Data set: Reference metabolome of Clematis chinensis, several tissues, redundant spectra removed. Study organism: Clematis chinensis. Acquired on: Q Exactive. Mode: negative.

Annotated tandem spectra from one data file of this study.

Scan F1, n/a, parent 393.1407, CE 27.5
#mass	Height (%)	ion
393.141	36	C16H25O11- (precursor)
375.130	8	C16H23O10- (loss of H2O)
349.115	4	C14H21O10- (loss of C2H4O)
335.099	61	C13H19O10- (loss of C3H6O)
293.088	33	C11H17O9- (loss of C5H8O2)
275.078	21	C11H15O8- (loss of C5H10O3)
231.065	6	C13H11O4- (loss of C3H14O7)
229.119	6
161.046	5	C6H9O5-
133.051	5	C5H9O4-
131.035	17	C5H7O4-
130.088	6
125.025	4	C6H5O3-
119.035	8	C4H7O4-
117.056	23	C5H9O3-
113.025	44	C5H5O3-
101.025	42	C4H5O3-
99.045	13	C5H7O2-
97.030	6	C5H5O2-
89.025	30	C3H5O3-
87.045	5	C4H7O2-
87.009	12	C3H3O3-
85.030	10	C4H5O2-
83.014	16	C4H3O2-
73.030	52	C3H5O2-
71.014	44	C3H3O2-
69.035	20	C4H5O-
59.014	100	C2H3O2-
The ion is C16H25O11-. (p = 0.99)

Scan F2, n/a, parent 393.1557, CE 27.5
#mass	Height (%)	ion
393.156	100	C20H25O8- (precursor)
375.144	5	C20H23O7- (loss of H2O)
349.166	7	C19H25O6- (loss of CO2)
321.171	11	C18H25O5- (loss of C2O3)
318.142	3
317.139	21	C18H21O5- (loss of C2H4O3)
289.144	8	C17H21O4- (loss of C3H4O4)
275.129	6	C16H19O4- (loss of C4H6O4)
274.153	2
273.150	26	C17H21O3- (loss of C3H4O5)
255.139	2	C17H19O2- (loss of C3H6O6)
215.107	4	C14H15O2- (loss of C6H10O6)
213.092	8	C14H13O2- (loss of C6H12O6)
190.064	3	C11H10O3-•
174.069	6	C11H10O2-•
173.061	5	C11H9O2-
164.011	3
136.017	5	C7H4O3-•
134.038	8	C8H6O2-•
123.009	7
121.030	11	C7H5O2-
108.022	6	C6H4O2-•
106.042	3	C7H6O-•
95.014	5	C5H3O2-
93.035	6	C6H5O-
79.055	5	C6H7-
67.019	3	C4H3O-
57.035	5	C3H5O-
C20H25O8-; most likely C20H26O8 as [M-H]-. No structure assigned. (p = 0.97)

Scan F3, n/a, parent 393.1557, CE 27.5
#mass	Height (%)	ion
393.156	100	C20H25O8- (precursor)
375.144	2	C20H23O7- (loss of H2O)
349.165	7	C19H25O6- (loss of CO2)
321.171	11	C18H25O5- (loss of C2O3)
318.144	2
317.140	23	C18H21O5- (loss of C2H4O3)
289.145	10	C17H21O4- (loss of C3H4O4)
275.129	8	C16H19O4- (loss of C4H6O4)
273.150	14	C17H21O3- (loss of C3H4O5)
203.107	7
185.097	3	C13H13O-
175.113	3	C12H15O-
167.072	8	C9H11O3-
164.011	2
152.049	3	C8H8O3-•
148.053	2	C9H8O2-•
136.017	4	C7H4O3-•
135.045	3	C8H7O2-
134.038	5	C8H6O2-•
123.009	5
121.030	15	C7H5O2-
108.022	5	C6H4O2-•
99.045	3	C5H7O2-
95.014	7	C5H3O2-
93.035	5	C6H5O-
81.034	2	C5H5O-
67.019	3	C4H3O-
59.014	2	C2H3O2-
C20H25O8-; most likely C20H26O8 as [M-H]-. No structure assigned. (p = 0.97)

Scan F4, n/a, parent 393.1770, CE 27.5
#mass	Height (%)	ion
315.123	3
233.046	4
219.030	2
218.022	2
213.114	3
195.103	2
190.027	8
189.019	2
183.103	4
176.012	4
171.103	60	C9H15O3-
161.046	3
155.108	4	C9H15O2-
141.092	29	C8H13O2-
119.035	8	C4H7O4-
118.043	2
113.025	9	C5H5O3-
102.056	3
101.024	9	C4H5O3-
99.008	2
89.024	8	C3H5O3-
85.030	4	C4H5O2-
75.008	2
73.029	3
71.014	10	C3H3O2-
59.014	100	C2H3O2-
The ion is C17H29O10-. (p = 0.98)

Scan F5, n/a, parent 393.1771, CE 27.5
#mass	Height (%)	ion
393.177	85	C17H29O10- (precursor)
262.138	5
261.134	82	C12H21O6- (loss of C5H8O4)
233.066	3	C9H13O7- (loss of C8H16O3)
191.057	2	C7H11O6-
161.046	20	C6H9O5-
159.030	5	C6H7O5-
149.046	10	C5H9O5-
143.036	4	C6H7O4-
131.035	29	C5H7O4-
129.020	2	C5H5O4-
125.024	4	C6H5O3-
113.025	27	C5H5O3-
111.009	6	C5H3O3-
101.025	77	C4H5O3-
99.009	10	C4H3O3-
97.030	5	C5H5O2-
95.014	4	C5H3O2-
89.025	39	C3H5O3-
87.009	4	C3H3O3-
85.030	33	C4H5O2-
83.014	17	C4H3O2-
73.030	28	C3H5O2-
72.993	3	C2HO3-
71.014	78	C3H3O2-
59.014	100	C2H3O2-
57.034	7	C3H5O-
55.019	7
Level 3: related to the [M-H]- ion of 1-Octen-3-yl primeveroside, C=CC(CCCCC)OC1OC(COC2OCC(O)C(O)C2O)C(O)C(O)C1O, with -C2H4 (-28.0313 Da). That gives C17H30O10 ([M-H]-).

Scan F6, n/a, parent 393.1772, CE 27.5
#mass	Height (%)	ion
241.002	5
231.031	3
172.106	5
171.103	100	C9H15O3-
161.046	3
161.025	2
149.046	2
131.035	2
119.035	6	C4H7O4-
113.024	6	C5H5O3-
101.025	7	C4H5O3-
96.960	6
89.025	11	C3H5O3-
85.030	3
73.030	5	C3H5O2-
71.014	9	C3H3O2-
59.014	84	C2H3O2-
The ion is C17H29O10-. (p = 0.98)

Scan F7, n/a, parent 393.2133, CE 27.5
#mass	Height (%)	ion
393.213	100	C18H33O9- (precursor)
375.202	3
333.193	1	C16H29O7- (loss of C2H4O2)
232.164	1
231.160	20	C12H23O4- (loss of C6H10O5)
213.150	3
161.046	1	C6H9O5-
133.030	1
123.082	1
119.035	1
113.025	4	C5H5O3-
101.025	8	C4H5O3-
99.082	1
99.009	1	C4H3O3-
95.014	1
89.024	5	C3H5O3-
87.009	2	C3H3O3-
85.066	2
85.030	7	C4H5O2-
83.014	2	C4H3O2-
73.030	4	C3H5O2-
71.014	13	C3H3O2-
60.017	1
59.014	36	C2H3O2-
57.034	2
55.019	2
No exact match. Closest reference: a known compound, CC(O)C=CC1C(C)C(OC2OC(CO)C(O)C(O)C2O)C(O)CC1(C)C ([M+CH3COO]- 449.2392), shifted by -56.0262 (-C3H4O). Likely C16H30O7, observed as [M+CH3COO]-. The link is tentative.

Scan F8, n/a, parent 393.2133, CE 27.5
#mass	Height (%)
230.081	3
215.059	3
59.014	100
Unknown.
